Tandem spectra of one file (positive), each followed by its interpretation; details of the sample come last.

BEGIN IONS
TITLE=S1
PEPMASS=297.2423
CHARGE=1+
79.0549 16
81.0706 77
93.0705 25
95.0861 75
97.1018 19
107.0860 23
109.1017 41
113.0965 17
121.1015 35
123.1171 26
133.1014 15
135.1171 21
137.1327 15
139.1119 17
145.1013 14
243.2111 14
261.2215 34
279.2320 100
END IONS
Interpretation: Fragment formulas: 279.2320 C18H31O2+, 81.0706 C6H9+. Composition C18H33O3+; not identified further. Confidence 1.00. Retention time: 6.8 min.

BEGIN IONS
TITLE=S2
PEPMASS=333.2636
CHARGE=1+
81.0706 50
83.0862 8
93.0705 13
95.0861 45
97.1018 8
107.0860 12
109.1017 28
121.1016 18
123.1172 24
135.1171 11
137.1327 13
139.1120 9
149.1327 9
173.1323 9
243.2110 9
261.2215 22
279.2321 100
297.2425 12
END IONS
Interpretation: Fragment formulas: 279.2321 C18H31O2+, 81.0706 C6H9+. Likely formula C18H36O5 ([M+H]+, ion C18H37O5+). Confidence 1.00. Retention time: 6.8 min.

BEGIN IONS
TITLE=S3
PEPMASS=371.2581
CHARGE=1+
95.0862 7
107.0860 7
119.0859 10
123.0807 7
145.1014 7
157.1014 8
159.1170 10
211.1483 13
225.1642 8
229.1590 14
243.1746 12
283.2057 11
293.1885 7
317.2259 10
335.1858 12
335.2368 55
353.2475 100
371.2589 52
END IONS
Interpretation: Fragment formulas: 353.2475 C24H33O2+, 335.2368 C24H31O+, 283.2057 C20H27O+, 243.1746 C17H23O+, 229.1590 C16H21O+, 211.1483 C16H19+. Composition C24H35O3+; not identified further. Likely class: Steroids and steroid derivatives. Confidence 1.00. Retention time: 6.8 min.

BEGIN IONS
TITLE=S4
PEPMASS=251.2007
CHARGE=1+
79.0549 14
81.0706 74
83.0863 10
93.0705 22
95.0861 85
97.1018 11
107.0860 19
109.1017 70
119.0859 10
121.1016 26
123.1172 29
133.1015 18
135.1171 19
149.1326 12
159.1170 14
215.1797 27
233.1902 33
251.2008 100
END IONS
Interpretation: Fragments: 233.1902 C16H25O+, 215.1797 C16H23+, 123.1172 C9H15+, 109.1017 C8H13+, 95.0861 C7H11+, 81.0706 C6H9+. Composition C16H27O2+; not identified further. Confidence 1.00. Retention time: 6.9 min.

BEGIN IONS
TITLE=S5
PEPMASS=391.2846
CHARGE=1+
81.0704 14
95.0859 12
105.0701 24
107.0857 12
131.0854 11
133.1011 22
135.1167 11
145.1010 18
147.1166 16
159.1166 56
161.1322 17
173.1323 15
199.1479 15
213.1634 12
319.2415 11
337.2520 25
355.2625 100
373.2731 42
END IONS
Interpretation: Main product ions: 373.2731 C24H37O3+, 355.2625 C24H35O2+, 159.1166 C12H15+. Composition C24H39O4+; not identified further. Likely class: Steroids and steroid derivatives. Confidence 1.00. Retention time: 6.9 min.

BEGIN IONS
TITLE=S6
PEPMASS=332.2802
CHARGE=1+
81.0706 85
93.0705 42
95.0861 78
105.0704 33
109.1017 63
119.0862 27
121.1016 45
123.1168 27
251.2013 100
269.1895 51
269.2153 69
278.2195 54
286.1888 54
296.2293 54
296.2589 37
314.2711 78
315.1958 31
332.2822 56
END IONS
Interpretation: Fragment formulas: 314.2711 C18H36NO3+, 251.2013 C16H27O2+, 81.0706 C6H9+. Composition C18H38NO4+; not identified further. Confidence 0.96. Retention time: 6.9 min.

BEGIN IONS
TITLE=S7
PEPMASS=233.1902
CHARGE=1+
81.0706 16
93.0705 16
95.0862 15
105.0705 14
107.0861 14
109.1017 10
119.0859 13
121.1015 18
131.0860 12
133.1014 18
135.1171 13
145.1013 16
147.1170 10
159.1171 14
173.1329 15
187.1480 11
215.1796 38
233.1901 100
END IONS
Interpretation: Fragments: 215.1796 C16H23+, 133.1014 C10H13+, 121.1015 C9H13+. Composition C16H25O+; not identified further. Confidence 1.00. Co-elutes with S4, which gives this ion as a fragment: possibly formed in the source. Retention time: 6.9 min.

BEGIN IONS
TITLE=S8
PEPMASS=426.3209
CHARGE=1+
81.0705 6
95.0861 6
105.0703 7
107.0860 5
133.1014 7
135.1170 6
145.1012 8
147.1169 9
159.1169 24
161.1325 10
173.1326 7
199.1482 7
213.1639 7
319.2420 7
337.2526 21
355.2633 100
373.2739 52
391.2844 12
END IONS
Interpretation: Main product ions: 373.2739 C24H37O3+, 355.2633 C24H35O2+, 159.1169 C12H15+. [M+NH4]+ of C24H40O5: Muricholic acid, CC(CCC(=O)O)C1CCC2C3C(O)C(O)C4CC(O)CCC4(C)C3CCC12C, or an isomer much like it. Likely class: Steroids and steroid derivatives. Confidence 0.95. Retention time: 6.9 min.
Chance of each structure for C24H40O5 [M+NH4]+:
  Muricholic acid, CC(CCC(=O)O)C1CCC2C3C(O)C(O)C4CC(O)CCC4(C)C3CCC12C, p=49%
  CC(CCC(=O)O)C1CCC2C3C(O)CC4CC(O)CCC4(C)C3C(O)CC12C, p=5%
  none of these, p=46%

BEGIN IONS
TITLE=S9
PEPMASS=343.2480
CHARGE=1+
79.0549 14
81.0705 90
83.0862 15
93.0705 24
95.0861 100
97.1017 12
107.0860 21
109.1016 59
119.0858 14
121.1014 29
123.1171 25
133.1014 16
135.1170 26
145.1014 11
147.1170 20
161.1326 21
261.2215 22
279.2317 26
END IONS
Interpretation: Main product ions: 279.2317 C18H31O2+, 135.1170 C10H15+, 121.1014 C9H13+, 109.1016 C8H13+, 95.0861 C7H11+, 81.0705 C6H9+. Likely formula C19H34O5 ([M+H]+, ion C19H35O5+). Confidence 0.80. Retention time: 7.0 min.
Chance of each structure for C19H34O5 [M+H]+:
  8-oxononadecanedioic acid, O=C(O)CCCCCCCCCCC(=O)CCCCCCC(=O)O, p=7%
  10-oxononadecanedioic acid, O=C(O)CCCCCCCCC(=O)CCCCCCCCC(=O)O (in silico), p=7%
  2,2,14,14-tetramethyl-8-oxopentadecanedioic acid, CC(C)(CCCCCC(=O)CCCCCC(C)(C)C(=O)O)C(=O)O, p=3%
  none of these, p=83%

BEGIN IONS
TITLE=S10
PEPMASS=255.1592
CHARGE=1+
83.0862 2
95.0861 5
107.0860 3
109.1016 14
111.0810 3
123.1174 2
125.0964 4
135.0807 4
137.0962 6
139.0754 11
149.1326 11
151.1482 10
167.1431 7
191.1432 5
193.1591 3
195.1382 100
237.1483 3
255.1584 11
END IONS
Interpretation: Composition C14H23O4+; not identified further. Confidence 0.99. Retention time: 7.0 min.

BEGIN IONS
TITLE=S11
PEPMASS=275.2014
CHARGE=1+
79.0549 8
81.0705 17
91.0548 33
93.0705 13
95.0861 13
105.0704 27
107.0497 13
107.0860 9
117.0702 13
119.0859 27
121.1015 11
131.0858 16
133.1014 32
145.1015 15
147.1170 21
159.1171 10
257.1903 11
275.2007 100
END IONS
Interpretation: Main product ions: 133.1014 C10H13+, 119.0859 C9H11+, 105.0704 C8H9+, 91.0548 C7H7+. Composition C18H27O2+; not identified further. Likely class: Fatty Acyls. Confidence 1.00. Retention time: 7.0 min.

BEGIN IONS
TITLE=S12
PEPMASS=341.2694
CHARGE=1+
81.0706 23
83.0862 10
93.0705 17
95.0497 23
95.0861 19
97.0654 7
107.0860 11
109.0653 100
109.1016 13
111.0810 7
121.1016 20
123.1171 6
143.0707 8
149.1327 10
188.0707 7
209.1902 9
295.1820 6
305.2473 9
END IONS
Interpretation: Main product ions: 109.0653 C7H9O+, 95.0497 C6H7O+, 81.0706 C6H9+. Composition C20H37O4+; not identified further. Confidence 1.00. Retention time: 7.1 min.

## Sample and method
Organism: Mus musculus
Acquired on: Q Exactive
Preparation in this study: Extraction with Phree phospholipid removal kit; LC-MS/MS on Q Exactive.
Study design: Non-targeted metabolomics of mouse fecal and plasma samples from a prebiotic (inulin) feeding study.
Material: feces
Extract: Phree phospholipid removal kit
Treatment: inulin prebiotic
Dataset: Plasma and Fecal Samples
